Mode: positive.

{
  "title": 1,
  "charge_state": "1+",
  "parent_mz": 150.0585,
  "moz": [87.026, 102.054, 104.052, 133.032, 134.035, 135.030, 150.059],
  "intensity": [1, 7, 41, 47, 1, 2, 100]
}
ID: Methionine, CSCCC(N)C(=O)O; C5H11NO2S, [M+H]+. No standard was run. Elutes at 20 s.
Structure candidates for C5H11NO2S [M+H]+, most likely first: Methionine, CSCCC(N)C(=O)O, p=91% | not listed, p=9%
Peak assignments: 150.059: C5H12NO2S+ precursor | 133.032: C5H9O2S+ (loss of NH3) | 104.052: C4H10NS+ (loss of CH2O2) | 102.054: C4H8NO2+ (loss of CH4S)

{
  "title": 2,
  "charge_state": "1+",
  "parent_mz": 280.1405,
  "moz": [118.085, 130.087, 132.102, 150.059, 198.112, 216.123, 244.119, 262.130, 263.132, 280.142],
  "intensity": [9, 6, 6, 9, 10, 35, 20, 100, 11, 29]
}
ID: Ion formula probably C11H22NO7+. Elutes at 20 s.
Peak assignments: 280.142: C11H22NO7+ precursor | 262.130: C11H20NO6+ (loss of H2O) | 244.119: C11H18NO5+ (loss of 2 H2O) | 216.123: C10H18NO4+ (loss of CH2O2 + H2O) | 198.112: C10H16NO3+ (loss of CH6O4) | 132.102: C6H14NO2+ | 130.087: C6H12NO2+ | 118.085: C5H12NO2+

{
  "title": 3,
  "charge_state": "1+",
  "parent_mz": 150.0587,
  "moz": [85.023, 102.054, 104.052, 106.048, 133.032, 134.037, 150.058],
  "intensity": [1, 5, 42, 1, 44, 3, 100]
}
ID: Methionine, CSCCC(N)C(=O)O; C5H11NO2S, [M+H]+. No standard was run. Elutes at 21 s.
Structure candidates for C5H11NO2S [M+H]+, most likely first: Methionine, CSCCC(N)C(=O)O, p=91% | not listed, p=9%
Peak assignments: 150.058: C5H12NO2S+ precursor | 133.032: C5H9O2S+ (loss of NH3) | 104.052: C4H10NS+ (loss of CH2O2)

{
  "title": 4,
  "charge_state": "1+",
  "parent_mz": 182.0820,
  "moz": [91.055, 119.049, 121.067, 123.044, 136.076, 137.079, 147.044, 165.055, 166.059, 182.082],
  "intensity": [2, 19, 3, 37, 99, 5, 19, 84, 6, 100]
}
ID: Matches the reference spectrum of Tyrosine. Formula C9H11NO3, ion [M+H]+, structure NC(Cc1ccc(O)cc1)C(=O)O. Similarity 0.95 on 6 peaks. Elutes at 21 s.
Peak assignments: 182.082: C9H12NO3+ precursor | 165.055: C9H9O3+ (loss of NH3) | 147.044: C9H7O2+ (loss of H2O + NH3) | 136.076: C8H10NO+ (loss of CH2O2) | 123.044: C7H7O2+ (loss of C2H5NO) | 119.049: C8H7O+ (loss of CH5NO2) | 91.055: C7H7+ (loss of C2H5NO3)

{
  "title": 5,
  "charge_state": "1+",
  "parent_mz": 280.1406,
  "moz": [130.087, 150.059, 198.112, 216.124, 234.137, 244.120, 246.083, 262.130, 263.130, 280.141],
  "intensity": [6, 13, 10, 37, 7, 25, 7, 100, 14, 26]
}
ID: Likely formula C11H21NO7 ([M+H]+, ion C11H22NO7+). Likely class: Carboxylic acids and derivatives. Elutes at 22 s.
Structure candidates for C11H21NO7 [M+H]+, most likely first: N-(1-Deoxy-1-fructosyl)valine, CC(C)C(NCC1(O)OC(CO)C(O)C1O)C(=O)O, p=23% | CC(C)C(NCC(=O)C(O)C(O)C(O)CO)C(=O)O, p=12% | N-(1-deoxy-fructopyranos-1-yl)-valine betaine, CC(C)C(NCC1(O)OCC(O)C(O)C1O)C(=O)O, p=9% | CC(C)C(NC(C=O)C(O)C(O)C(O)CO)C(=O)O, p=7% | not listed, p=49%
Peak assignments: 280.141: C11H22NO7+ precursor | 262.130: C11H20NO6+ (loss of H2O) | 244.120: C11H18NO5+ (loss of 2 H2O) | 216.124: C10H18NO4+ (loss of CH2O2 + H2O) | 198.112: C10H16NO3+ (loss of CH6O4) | 130.087: C6H12NO2+

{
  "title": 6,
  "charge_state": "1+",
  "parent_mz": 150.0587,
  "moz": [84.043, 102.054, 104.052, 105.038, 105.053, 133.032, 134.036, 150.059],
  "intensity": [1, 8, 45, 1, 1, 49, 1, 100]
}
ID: Methionine, CSCCC(N)C(=O)O; C5H11NO2S, [M+H]+. No standard was run. Elutes at 22 s.
Structure candidates for C5H11NO2S [M+H]+, most likely first: Methionine, CSCCC(N)C(=O)O, p=91% | not listed, p=9%
Peak assignments: 150.059: C5H12NO2S+ precursor | 133.032: C5H9O2S+ (loss of NH3) | 104.052: C4H10NS+ (loss of CH2O2) | 102.054: C4H8NO2+ (loss of CH4S)

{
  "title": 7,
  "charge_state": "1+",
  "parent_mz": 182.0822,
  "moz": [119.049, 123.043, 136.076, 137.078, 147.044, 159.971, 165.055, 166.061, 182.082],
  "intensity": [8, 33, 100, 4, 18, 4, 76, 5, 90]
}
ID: Level 2: Tyrosine | C9H11NO3 | [M+H]+ | NC(Cc1ccc(O)cc1)C(=O)O. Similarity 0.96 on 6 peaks. Elutes at 22 s.
Peak assignments: 182.082: C9H12NO3+ precursor | 165.055: C9H9O3+ (loss of NH3) | 147.044: C9H7O2+ (loss of H2O + NH3) | 136.076: C8H10NO+ (loss of CH2O2) | 123.043: C7H7O2+ (loss of C2H5NO) | 119.049: C8H7O+ (loss of CH5NO2)

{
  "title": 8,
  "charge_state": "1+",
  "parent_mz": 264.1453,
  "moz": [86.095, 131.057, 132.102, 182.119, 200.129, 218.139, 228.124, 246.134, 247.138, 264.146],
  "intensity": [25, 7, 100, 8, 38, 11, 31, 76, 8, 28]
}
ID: Likely formula C11H21NO6 ([M+H]+, ion C11H22NO6+). Elutes at 23 s.
Structure candidates for C11H21NO6 [M+H]+, most likely first: CC(C)CC(NCC(=O)C(O)C(O)CO)C(=O)O, p=19% | CC(C)CC(NCC1(O)OCC(O)C1O)C(=O)O (in silico), p=11% | CCC(C)C(NCC(=O)C(O)C(O)CO)C(=O)O, p=4% | not listed, p=66%
Peak assignments: 246.134: C11H20NO5+ (loss of H2O) | 228.124: C11H18NO4+ (loss of 2 H2O) | 218.139: C10H20NO4+ (loss of CH2O2) | 200.129: C10H18NO3+ (loss of CH2O2 + H2O) | 182.119: C10H16NO2+ (loss of CH6O4) | 132.102: C6H14NO2+

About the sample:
Species: Mus musculus
Instrument: maXis
Preparation in this study: Extracts of mouse samples analysed by LC-MS on a maXis qTOF; extraction solvent blanks included.
Data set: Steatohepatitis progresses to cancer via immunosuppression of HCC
